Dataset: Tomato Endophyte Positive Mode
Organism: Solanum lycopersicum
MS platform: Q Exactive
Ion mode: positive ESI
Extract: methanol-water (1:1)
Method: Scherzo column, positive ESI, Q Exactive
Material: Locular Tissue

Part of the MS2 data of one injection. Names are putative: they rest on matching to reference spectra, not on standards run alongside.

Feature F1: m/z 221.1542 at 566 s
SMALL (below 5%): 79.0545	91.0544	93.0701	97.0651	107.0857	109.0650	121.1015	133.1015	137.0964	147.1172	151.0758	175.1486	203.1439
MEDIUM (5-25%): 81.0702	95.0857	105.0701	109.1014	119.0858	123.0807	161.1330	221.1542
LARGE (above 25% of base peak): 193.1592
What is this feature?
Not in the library, but it fragments like Safranal (CC1=C(C=O)C(C)(C)CC=C1) offset by +70.0419 = +C4H6O. (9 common, 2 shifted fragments) That gives C14H20O2 ([M+H]+). The scaffold is a hypothesis.
Annotated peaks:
- 81.0702 C6H9+
- 93.0701 C7H9+
- 95.0857 C7H11+
- 105.0701 C8H9+
- 107.0857 C8H11+
- 109.0650 C7H9O+
- 109.1014 C8H13+
- 121.1015 C9H13+
- 123.0807 C8H11O+ (C6H10O lost)
- 133.1015 C10H13+ (C4H8O2 lost)
- 137.0964 C9H13O+ (C5H8O lost)
- 193.1592 C13H21O+ (CO lost)
- 203.1439 C14H19O+ (H2O lost)
- 221.1542 precursor

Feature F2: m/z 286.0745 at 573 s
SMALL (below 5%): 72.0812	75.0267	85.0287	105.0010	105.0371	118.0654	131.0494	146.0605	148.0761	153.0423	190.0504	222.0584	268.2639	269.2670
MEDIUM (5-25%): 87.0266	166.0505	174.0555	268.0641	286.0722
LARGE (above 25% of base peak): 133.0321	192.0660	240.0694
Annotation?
C12H16NO5S+; most likely C12H15NO5S as [M+H]+. No structure assigned. Estimated probability 0.99.
Structure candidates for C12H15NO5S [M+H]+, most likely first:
- CSCCC(Nc1cc(C(=O)O)ccc1O)C(=O)O (in silico): 17%
- CSCCC(Nc1c(O)cccc1C(=O)O)C(=O)O (in silico): 3%
- not listed: 80%
Annotated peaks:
- 87.0266 C4H7S+
- 133.0321 C5H9O2S+
- 166.0505 C8H8NO3+
- 174.0555 C10H8NO2+
- 192.0660 C10H10NO3+ (C2H6O2S lost)
- 240.0694 C11H14NO3S+ (CH2O2 lost)
- 268.0641 C12H14NO4S+ (H2O lost)
- 286.0722 precursor

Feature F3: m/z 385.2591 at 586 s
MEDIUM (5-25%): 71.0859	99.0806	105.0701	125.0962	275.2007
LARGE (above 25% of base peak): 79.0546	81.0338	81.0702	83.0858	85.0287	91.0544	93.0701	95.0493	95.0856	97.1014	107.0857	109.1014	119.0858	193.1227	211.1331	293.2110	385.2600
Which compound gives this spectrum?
The ion is C21H37O6+. Estimated probability 0.98.
Annotated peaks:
- 71.0859 C5H11+
- 79.0546 C6H7+
- 81.0338 C5H5O+
- 81.0702 C6H9+
- 83.0858 C6H11+
- 85.0287 C4H5O2+
- 91.0544 C7H7+
- 93.0701 C7H9+
- 95.0493 C6H7O+
- 95.0856 C7H11+
- 97.1014 C7H13+
- 99.0806 C6H11O+
- 105.0701 C8H9+
- 107.0857 C8H11+
- 109.1014 C8H13+
- 119.0858 C9H11+
- 125.0962 C8H13O+
- 193.1227 C12H17O2+
- 211.1331 C12H19O3+
- 275.2007 C18H27O2+
- 293.2110 C18H29O3+ (C3H8O3 lost)
- 385.2600 precursor

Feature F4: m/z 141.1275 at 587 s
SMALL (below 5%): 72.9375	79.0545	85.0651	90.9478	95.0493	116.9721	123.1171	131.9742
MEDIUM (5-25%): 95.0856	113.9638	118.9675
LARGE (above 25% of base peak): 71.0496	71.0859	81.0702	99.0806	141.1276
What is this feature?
The ion is C9H17O+. Estimated probability 1.00.
Annotated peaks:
- 71.0496 C4H7O+ (C5H10 lost)
- 71.0859 C5H11+ (C4H6O lost)
- 81.0702 C6H9+ (C3H8O lost)
- 95.0856 C7H11+ (C2H6O lost)
- 99.0806 C6H11O+ (C3H6 lost)
- 141.1276 precursor

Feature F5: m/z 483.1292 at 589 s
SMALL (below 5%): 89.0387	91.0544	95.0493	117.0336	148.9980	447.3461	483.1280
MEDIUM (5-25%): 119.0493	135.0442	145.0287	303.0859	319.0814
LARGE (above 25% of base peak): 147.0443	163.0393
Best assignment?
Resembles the [M+H-H2O]+ spectrum of 4-Caffeoyl-5-feruloylquinic acid (COc1cc(C=CC(=O)OC2CC(O)(C(=O)O)CC(O)C2OC(=O)C=Cc2ccc(O)c(O)c2)ccc1O, m/z 513.1391); the precursor differs by -CH2O. (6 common, 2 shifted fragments) That gives C25H23O10+. The scaffold is a hypothesis.
Annotated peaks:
- 89.0387 C7H5+
- 117.0336 C8H5O+
- 135.0442 C8H7O2+
- 145.0287 C9H5O2+
- 147.0443 C9H7O2+
- 163.0393 C9H7O3+
- 303.0859 C16H15O6+
- 319.0814 C16H15O7+
- 483.1280 precursor

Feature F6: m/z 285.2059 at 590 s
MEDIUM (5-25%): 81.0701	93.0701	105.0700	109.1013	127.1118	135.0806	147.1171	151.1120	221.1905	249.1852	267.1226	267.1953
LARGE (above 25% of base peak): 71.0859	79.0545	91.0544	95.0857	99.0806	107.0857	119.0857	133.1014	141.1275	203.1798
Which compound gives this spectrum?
C16H29O4+; most likely C16H28O4 as [M+H]+. No structure assigned. Estimated probability 0.81.
Annotated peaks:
- 71.0859 C5H11+
- 79.0545 C6H7+
- 81.0701 C6H9+
- 91.0544 C7H7+
- 93.0701 C7H9+
- 95.0857 C7H11+
- 99.0806 C6H11O+
- 105.0700 C8H9+
- 107.0857 C8H11+
- 109.1013 C8H13+
- 119.0857 C9H11+
- 127.1118 C8H15O+
- 133.1014 C10H13+
- 135.0806 C9H11O+
- 141.1275 C9H17O+
- 147.1171 C11H15+
- 151.1120 C10H15O+
- 203.1798 C15H23+ (CH6O4 lost)
- 221.1905 C15H25O+ (CH2O2 + H2O lost)
- 249.1852 C16H25O2+ (2 H2O lost)
- 267.1953 C16H27O3+ (H2O lost)

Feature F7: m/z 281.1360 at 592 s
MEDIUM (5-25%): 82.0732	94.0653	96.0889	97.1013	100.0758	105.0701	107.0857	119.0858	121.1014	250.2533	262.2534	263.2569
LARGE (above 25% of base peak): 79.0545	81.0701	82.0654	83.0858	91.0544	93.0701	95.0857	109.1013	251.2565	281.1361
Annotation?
The ion is C13H22NaO5+. This ion alone may not settle the call. Estimated probability 0.94.
Annotated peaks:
- 79.0545 C6H7+
- 81.0701 C6H9+
- 83.0858 C6H11+
- 91.0544 C7H7+
- 93.0701 C7H9+
- 95.0857 C7H11+
- 97.1013 C7H13+
- 105.0701 C8H9+
- 107.0857 C8H11+
- 109.1013 C8H13+
- 119.0858 C9H11+
- 121.1014 C9H13+
- 281.1361 precursor

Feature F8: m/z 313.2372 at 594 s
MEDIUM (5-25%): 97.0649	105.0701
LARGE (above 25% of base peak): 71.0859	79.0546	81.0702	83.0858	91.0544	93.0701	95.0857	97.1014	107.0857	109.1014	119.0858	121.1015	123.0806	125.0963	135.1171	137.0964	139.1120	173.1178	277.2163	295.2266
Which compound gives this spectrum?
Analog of FA 18:2;O; mass difference +15.9949, +O. 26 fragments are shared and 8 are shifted. Formula C18H32O4, [M+H]+. The link is tentative.
Annotated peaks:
- 71.0859 C5H11+
- 79.0546 C6H7+
- 81.0702 C6H9+
- 83.0858 C6H11+
- 91.0544 C7H7+
- 93.0701 C7H9+
- 95.0857 C7H11+
- 97.0649 C6H9O+
- 97.1014 C7H13+
- 105.0701 C8H9+
- 107.0857 C8H11+
- 109.1014 C8H13+
- 119.0858 C9H11+
- 121.1015 C9H13+
- 123.0806 C8H11O+
- 125.0963 C8H13O+
- 135.1171 C10H15+
- 137.0964 C9H13O+
- 139.1120 C9H15O+
- 277.2163 C18H29O2+ (2 H2O lost)
- 295.2266 C18H31O3+ (H2O lost)

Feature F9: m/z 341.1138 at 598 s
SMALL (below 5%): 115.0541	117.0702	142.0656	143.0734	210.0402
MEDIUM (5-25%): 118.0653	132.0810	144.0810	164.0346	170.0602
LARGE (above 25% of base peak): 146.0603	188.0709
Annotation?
C18H17N2O5+; most likely C18H16N2O5 as [M+H]+. No structure assigned. Likely class: Carboxylic acids and derivatives. Estimated probability 1.00.
Structure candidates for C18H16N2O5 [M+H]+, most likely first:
- O=C(O)c1ccc(O)c(NC(Cc2c[nH]c3ccccc23)C(=O)O)c1: 21%
- not listed: 79%
Annotated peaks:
- 118.0653 C8H8N+
- 132.0810 C9H10N+
- 144.0810 C10H10N+
- 146.0603 C9H8NO+
- 164.0346 C8H6NO3+
- 170.0602 C11H8NO+
- 188.0709 C11H10NO2+

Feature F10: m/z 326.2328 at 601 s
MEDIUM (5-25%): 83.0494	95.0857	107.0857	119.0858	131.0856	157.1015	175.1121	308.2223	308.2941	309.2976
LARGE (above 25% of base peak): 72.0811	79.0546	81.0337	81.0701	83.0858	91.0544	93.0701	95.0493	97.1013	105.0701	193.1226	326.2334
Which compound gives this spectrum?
Best ion formula, uncertain: C18H32NO4+. Estimated probability 0.80.
Annotated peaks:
- 72.0811 C4H10N+
- 79.0546 C6H7+
- 81.0337 C5H5O+
- 81.0701 C6H9+
- 83.0494 C5H7O+
- 83.0858 C6H11+
- 91.0544 C7H7+
- 93.0701 C7H9+
- 95.0493 C6H7O+
- 95.0857 C7H11+
- 97.1013 C7H13+
- 105.0701 C8H9+
- 107.0857 C8H11+
- 119.0858 C9H11+
- 131.0856 C10H11+
- 157.1015 C12H13+
- 175.1121 C12H15O+
- 193.1226 C12H17O2+
- 308.2223 C18H30NO3+ (H2O lost)
- 326.2334 precursor

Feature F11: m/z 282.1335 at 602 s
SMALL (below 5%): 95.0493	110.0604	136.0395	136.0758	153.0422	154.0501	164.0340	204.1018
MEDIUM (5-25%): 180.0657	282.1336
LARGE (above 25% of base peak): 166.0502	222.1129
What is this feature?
Best ion formula, uncertain: C14H20NO5+. Likely class: Carboxylic acids and derivatives. Estimated probability 0.88.
Annotated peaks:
- 166.0502 C8H8NO3+
- 180.0657 C9H10NO3+
- 222.1129 C12H16NO3+ (C2H4O2 lost)
- 282.1336 precursor

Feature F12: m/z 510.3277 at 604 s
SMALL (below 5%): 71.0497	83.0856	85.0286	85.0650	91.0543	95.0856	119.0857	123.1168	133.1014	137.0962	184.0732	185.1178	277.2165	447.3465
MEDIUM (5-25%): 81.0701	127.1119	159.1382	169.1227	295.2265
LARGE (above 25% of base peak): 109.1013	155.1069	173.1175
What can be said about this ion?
C24H48NO10+; most likely C24H44O10 as [M+NH4]+. No structure assigned. Estimated probability 0.97.
Annotated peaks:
- 81.0701 C6H9+
- 109.1013 C8H13+
- 127.1119 C8H15O+
- 155.1069 C9H15O2+
- 159.1382 C9H19O2+
- 169.1227 C10H17O2+
- 173.1175 C9H17O3+

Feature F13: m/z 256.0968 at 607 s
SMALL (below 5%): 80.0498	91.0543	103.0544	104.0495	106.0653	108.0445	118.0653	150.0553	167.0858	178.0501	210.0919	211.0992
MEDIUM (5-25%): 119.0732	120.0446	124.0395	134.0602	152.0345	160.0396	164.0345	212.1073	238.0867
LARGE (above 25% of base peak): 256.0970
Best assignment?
The ion is C15H14NO3+. Estimated probability 1.00.
Annotated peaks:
- 80.0498 C5H6N+
- 91.0543 C7H7+
- 103.0544 C8H7+
- 104.0495 C7H6N+
- 106.0653 C7H8N+
- 108.0445 C6H6NO+
- 118.0653 C8H8N+
- 119.0732 C8H9N+•
- 120.0446 C7H6NO+
- 124.0395 C6H6NO2+
- 134.0602 C8H8NO+
- 150.0553 C8H8NO2+
- 152.0345 C7H6NO3+
- 160.0396 C9H6NO2+ (C6H8O lost)
- 164.0345 C8H6NO3+ (C7H8 lost)
- 167.0858 C13H11+ (C2H3NO3 lost)
- 178.0501 C9H8NO3+ (C6H6 lost)
- 210.0919 C14H12NO+ (CH2O2 lost)
- 211.0992 C14H13NO+•
- 212.1073 C14H14NO+ (CO2 lost)
- 238.0867 C15H12NO2+ (H2O lost)
- 256.0970 precursor

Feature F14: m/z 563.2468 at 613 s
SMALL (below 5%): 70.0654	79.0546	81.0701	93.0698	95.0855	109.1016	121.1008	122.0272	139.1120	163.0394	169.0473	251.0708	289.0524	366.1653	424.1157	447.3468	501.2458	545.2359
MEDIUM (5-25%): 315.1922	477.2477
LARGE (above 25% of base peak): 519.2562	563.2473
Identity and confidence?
C27H40NaO11+; most likely C27H40O11 as [M+Na]+. No structure assigned. Estimated probability 0.96.
Annotated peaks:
- 81.0701 C6H9+
- 95.0855 C7H11+
- 109.1016 C8H13+
- 163.0394 C9H7O3+
- 315.1922 C18H28NaO3+
- 477.2477 C24H38NaO8+ (C3H2O3 lost)
- 501.2458 C26H38NaO8+ (CH2O3 lost)
- 519.2562 C26H40NaO9+ (CO2 lost)
- 545.2359 C27H38NaO10+ (H2O lost)
- 563.2473 precursor

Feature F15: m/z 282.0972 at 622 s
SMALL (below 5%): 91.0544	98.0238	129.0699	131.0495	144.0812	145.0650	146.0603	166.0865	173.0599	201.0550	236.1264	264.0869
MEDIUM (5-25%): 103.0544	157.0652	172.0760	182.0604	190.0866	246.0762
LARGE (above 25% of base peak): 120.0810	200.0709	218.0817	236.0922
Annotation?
C13H16NO6+; most likely C13H15NO6 as [M+H]+. No structure assigned. Likely class: Carboxylic acids and derivatives. Estimated probability 1.00.
Structure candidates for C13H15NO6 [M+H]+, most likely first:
- O=C(O)CC(O)C(=O)NC(Cc1ccccc1)C(=O)O (in silico): 15%
- O=C(CC(O)C(=O)O)NC(Cc1ccccc1)C(=O)O (in silico): 7%
- not listed: 78%
Annotated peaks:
- 103.0544 C8H7+
- 120.0810 C8H10N+
- 157.0652 C11H9O+
- 166.0865 C9H12NO2+
- 172.0760 C11H10NO+
- 182.0604 C12H8NO+
- 190.0866 C11H12NO2+ (C2H4O4 lost)
- 200.0709 C12H10NO2+ (CH6O4 lost)
- 218.0817 C12H12NO3+ (CH2O2 + H2O lost)
- 236.0922 C12H14NO4+ (CH2O2 lost)
- 246.0762 C13H12NO4+ (2 H2O lost)
- 264.0869 C13H14NO5+ (H2O lost)

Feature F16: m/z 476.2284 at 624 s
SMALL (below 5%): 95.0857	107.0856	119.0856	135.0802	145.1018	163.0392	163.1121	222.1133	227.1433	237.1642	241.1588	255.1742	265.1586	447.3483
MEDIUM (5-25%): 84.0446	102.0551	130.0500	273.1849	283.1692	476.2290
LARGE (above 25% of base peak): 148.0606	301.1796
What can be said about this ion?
The ion is C25H34NO8+. Estimated probability 0.92.
Annotated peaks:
- 84.0446 C4H6NO+
- 102.0551 C4H8NO2+
- 130.0500 C5H8NO3+
- 148.0606 C5H10NO4+
- 163.0392 C9H7O3+
- 255.1742 C18H23O+
- 265.1586 C19H21O+
- 273.1849 C18H25O2+
- 283.1692 C19H23O2+
- 301.1796 C19H25O3+
- 476.2290 precursor

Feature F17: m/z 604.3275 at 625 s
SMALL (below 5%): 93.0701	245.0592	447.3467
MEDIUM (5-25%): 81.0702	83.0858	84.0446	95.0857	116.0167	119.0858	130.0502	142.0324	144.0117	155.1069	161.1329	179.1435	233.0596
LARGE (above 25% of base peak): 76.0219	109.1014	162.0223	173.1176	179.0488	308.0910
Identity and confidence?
Best ion formula, uncertain: C28H50N3O9S+. Likely class: Carboxylic acids and derivatives. Estimated probability 0.69.
Annotated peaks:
- 76.0219 C2H6NS+
- 81.0702 C6H9+
- 83.0858 C6H11+
- 84.0446 C4H6NO+
- 95.0857 C7H11+
- 109.1014 C8H13+
- 116.0167 C4H6NOS+
- 119.0858 C9H11+
- 130.0502 C5H8NO3+
- 142.0324 C6H8NOS+
- 144.0117 C5H6NO2S+
- 155.1069 C9H15O2+
- 161.1329 C12H17+
- 162.0223 C5H8NO3S+
- 173.1176 C9H17O3+
- 179.1435 C12H19O+

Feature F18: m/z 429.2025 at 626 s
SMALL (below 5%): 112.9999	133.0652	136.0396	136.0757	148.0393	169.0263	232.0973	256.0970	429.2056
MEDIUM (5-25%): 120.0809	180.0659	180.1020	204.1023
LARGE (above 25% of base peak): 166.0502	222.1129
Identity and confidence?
C23H29N2O6+; most likely C23H28N2O6 as [M+H]+. No structure assigned. Likely class: Carboxylic acids and derivatives. Estimated probability 0.99.
Annotated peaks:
- 120.0809 C8H10N+
- 166.0502 C8H8NO3+
- 180.0659 C9H10NO3+
- 180.1020 C10H14NO2+
- 204.1023 C12H14NO2+
- 222.1129 C12H16NO3+
- 232.0973 C13H14NO3+
- 429.2056 precursor

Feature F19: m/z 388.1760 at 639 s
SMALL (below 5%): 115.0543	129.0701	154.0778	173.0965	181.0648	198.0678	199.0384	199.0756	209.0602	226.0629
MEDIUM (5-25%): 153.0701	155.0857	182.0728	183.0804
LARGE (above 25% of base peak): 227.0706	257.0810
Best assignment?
The ion is C21H26NO6+. Estimated probability 0.99.
Annotated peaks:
- 153.0701 C12H9+
- 155.0857 C12H11+
- 183.0804 C13H11O+
- 227.0706 C14H11O3+
- 257.0810 C15H13O4+

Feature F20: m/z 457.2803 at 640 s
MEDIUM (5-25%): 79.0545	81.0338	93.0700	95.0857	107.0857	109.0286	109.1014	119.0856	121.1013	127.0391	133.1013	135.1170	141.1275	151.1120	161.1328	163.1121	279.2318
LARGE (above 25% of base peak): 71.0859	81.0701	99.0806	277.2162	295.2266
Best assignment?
The ion is C24H41O8+. Estimated probability 0.93.
Annotated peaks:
- 71.0859 C5H11+
- 79.0545 C6H7+
- 81.0338 C5H5O+
- 81.0701 C6H9+
- 93.0700 C7H9+
- 95.0857 C7H11+
- 99.0806 C6H11O+
- 107.0857 C8H11+
- 109.0286 C6H5O2+
- 109.1014 C8H13+
- 119.0856 C9H11+
- 121.1013 C9H13+
- 127.0391 C6H7O3+
- 133.1013 C10H13+
- 135.1170 C10H15+
- 141.1275 C9H17O+
- 151.1120 C10H15O+
- 161.1328 C12H17+
- 163.1121 C11H15O+
- 277.2162 C18H29O2+
- 279.2318 C18H31O2+
- 295.2266 C18H31O3+

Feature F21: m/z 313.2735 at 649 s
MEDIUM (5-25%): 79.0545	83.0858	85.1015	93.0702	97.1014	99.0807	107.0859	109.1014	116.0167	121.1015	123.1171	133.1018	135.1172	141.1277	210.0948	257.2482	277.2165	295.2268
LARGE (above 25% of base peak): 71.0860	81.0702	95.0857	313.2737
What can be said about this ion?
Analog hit: FA 18:1 | [M+H]+ | delta +30.0106 | +CH2O. (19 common, 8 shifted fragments) So [M+H]+ of C19H36O3. The link is tentative.
Annotated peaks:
- 71.0860 C5H11+
- 79.0545 C6H7+
- 81.0702 C6H9+
- 83.0858 C6H11+
- 85.1015 C6H13+
- 93.0702 C7H9+
- 95.0857 C7H11+
- 97.1014 C7H13+
- 99.0807 C6H11O+
- 107.0859 C8H11+
- 109.1014 C8H13+
- 121.1015 C9H13+
- 123.1171 C9H15+
- 133.1018 C10H13+
- 135.1172 C10H15+
- 141.1277 C9H17O+
- 313.2737 precursor

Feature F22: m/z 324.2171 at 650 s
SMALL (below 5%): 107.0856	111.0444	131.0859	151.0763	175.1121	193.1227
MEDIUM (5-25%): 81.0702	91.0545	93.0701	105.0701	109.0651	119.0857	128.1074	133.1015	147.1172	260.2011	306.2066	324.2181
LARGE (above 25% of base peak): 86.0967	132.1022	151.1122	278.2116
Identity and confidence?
Level 2: JA-L-Ile | C18H29NO4 | [M+H]+ | C(C(=O)NC(C(=O)O)C(C)CC)C1CCC(=O)C1CC=CCC A positional isomer or stereoisomer could give the same spectrum. Compound class: Organic acids and derivatives / Carboxylic acids and derivatives.
Annotated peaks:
- 81.0702 C6H9+
- 86.0967 C5H12N+
- 91.0545 C7H7+
- 93.0701 C7H9+
- 105.0701 C8H9+
- 107.0856 C8H11+
- 109.0651 C7H9O+
- 119.0857 C9H11+
- 128.1074 C7H14NO+
- 131.0859 C10H11+
- 132.1022 C6H14NO2+
- 133.1015 C10H13+
- 147.1172 C11H15+
- 151.1122 C10H15O+
- 175.1121 C12H15O+
- 193.1227 C12H17O2+
- 260.2011 C17H26NO+ (CH2O2 + H2O lost)
- 278.2116 C17H28NO2+ (CH2O2 lost)
- 306.2066 C18H28NO3+ (H2O lost)
- 324.2181 precursor

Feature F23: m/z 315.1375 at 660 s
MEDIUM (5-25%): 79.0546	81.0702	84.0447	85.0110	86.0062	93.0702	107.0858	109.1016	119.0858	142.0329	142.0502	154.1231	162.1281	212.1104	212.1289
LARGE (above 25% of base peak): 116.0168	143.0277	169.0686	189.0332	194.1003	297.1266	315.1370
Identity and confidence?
Formula C14H22N2O4S ([M+H]+), rings plus double bonds: 5. No structure assigned.
Annotated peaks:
- 79.0546 C6H7+
- 81.0702 C6H9+
- 84.0447 C4H6NO+
- 85.0110 C4H5S+
- 86.0062 C3H4NS+
- 93.0702 C7H9+
- 107.0858 C8H11+
- 109.1016 C8H13+
- 116.0168 C4H6NOS+
- 119.0858 C9H11+
- 142.0329 C6H8NOS+
- 142.0502 C6H8NO3+
- 143.0277 C5H7N2OS+
- 154.1231 C9H16NO+
- 162.1281 C11H16N+
- 169.0686 C9H13OS+
- 189.0332 C6H9N2O3S+
- 194.1003 C11H16NS+
- 212.1104 C11H18NOS+
- 212.1289 C11H18NO3+
- 297.1266 C14H21N2O3S+ (H2O lost)
- 315.1370 precursor

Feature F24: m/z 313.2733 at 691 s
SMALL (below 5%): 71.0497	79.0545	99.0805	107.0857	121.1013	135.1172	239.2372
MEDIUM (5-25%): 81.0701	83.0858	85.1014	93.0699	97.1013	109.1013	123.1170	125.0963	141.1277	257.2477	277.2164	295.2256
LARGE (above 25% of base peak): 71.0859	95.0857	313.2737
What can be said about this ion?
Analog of FA 18:1; mass difference +30.0106, +CH2O. (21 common, 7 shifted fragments) Likely C19H36O3, observed as [M+H]+. Treat the relationship as a lead only.
Annotated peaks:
- 71.0497 C4H7O+
- 71.0859 C5H11+
- 79.0545 C6H7+
- 81.0701 C6H9+
- 83.0858 C6H11+
- 85.1014 C6H13+
- 93.0699 C7H9+
- 95.0857 C7H11+
- 97.1013 C7H13+
- 99.0805 C6H11O+
- 107.0857 C8H11+
- 109.1013 C8H13+
- 121.1013 C9H13+
- 123.1170 C9H15+
- 125.0963 C8H13O+
- 135.1172 C10H15+
- 141.1277 C9H17O+
- 313.2737 precursor

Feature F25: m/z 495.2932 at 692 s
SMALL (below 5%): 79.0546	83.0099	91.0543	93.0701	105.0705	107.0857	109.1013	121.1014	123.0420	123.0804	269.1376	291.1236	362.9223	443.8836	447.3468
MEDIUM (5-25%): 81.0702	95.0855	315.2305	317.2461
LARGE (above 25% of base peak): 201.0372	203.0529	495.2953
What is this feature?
C25H44NaO8+; most likely C25H44O8 as [M+Na]+. No structure assigned. Estimated probability 0.98.
Annotated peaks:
- 81.0702 C6H9+
- 95.0855 C7H11+
- 109.1013 C8H13+
- 201.0372 C6H10NaO6+
- 203.0529 C6H12NaO6+
- 269.1376 C14H21O5+
- 315.2305 C19H32NaO2+
- 317.2461 C19H34NaO2+
- 495.2953 precursor
